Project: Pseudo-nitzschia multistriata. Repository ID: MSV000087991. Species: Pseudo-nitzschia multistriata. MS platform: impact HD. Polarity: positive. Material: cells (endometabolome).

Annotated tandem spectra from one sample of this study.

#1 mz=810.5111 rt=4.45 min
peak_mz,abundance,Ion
184.0454,1000,
669.4890,742,C45H65O4+
670.4927,339,
385.2623,185,C24H35NO3+•
807.5782,130,
671.4980,110,
131.0502,84,
808.5870,78,
201.1375,65,
185.1043,64,
147.0842,62,
185.0512,61,
145.0667,58,
135.0804,53,C9H11O+
521.3651,52,
806.5848,47,
91.0105,46,
117.0308,46,
171.0876,46,
123.0434,43,C7H7O2+
109.0610,42,
523.3751,40,C27H56O7P+
-> Level 3: PE 42:11 | C47H72NO8P | [M+H]+.

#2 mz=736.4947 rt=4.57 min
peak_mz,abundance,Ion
595.4717,1000,C39H63O4+
311.2434,483,
596.4763,418,
184.0451,104,
597.4774,90,
312.2450,87,
237.1992,76,
135.0815,66,
201.1377,52,
121.0632,45,
280.2457,45,
365.2583,44,
119.0475,43,
328.2492,41,C18H34NO4+
131.0493,38,
133.0655,36,
733.5413,35,
93.0258,34,
734.5489,34,
359.2437,29,
145.0669,29,
107.0454,28,
-> Fragments are those of a phosphatidylethanolamine. Mass fits PE 36:6, C41H70NO8P, as [M+H]+.

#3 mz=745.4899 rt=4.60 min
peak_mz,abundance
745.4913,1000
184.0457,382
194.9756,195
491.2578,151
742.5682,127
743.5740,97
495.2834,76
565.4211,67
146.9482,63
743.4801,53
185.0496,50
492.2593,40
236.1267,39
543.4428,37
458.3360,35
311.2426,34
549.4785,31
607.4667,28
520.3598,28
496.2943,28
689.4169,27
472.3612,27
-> No annotation.

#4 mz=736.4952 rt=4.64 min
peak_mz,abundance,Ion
595.4710,1000,C39H63O4+
311.2423,398,
596.4744,375,
184.0448,292,
373.0913,138,
135.0812,110,C9H11O+
597.4780,109,
312.2474,100,
328.2498,93,
733.5644,80,
237.2001,79,
95.0436,58,
131.0488,55,C9H7O+
374.0968,54,
219.1889,52,
201.1392,48,
313.2468,44,
119.0482,43,C8H7O+
341.0635,43,
159.0821,43,
733.4854,42,
123.0814,39,
-> phosphatidylethanolamine; PE 36:6; C41H70NO8P; [M+H]+.
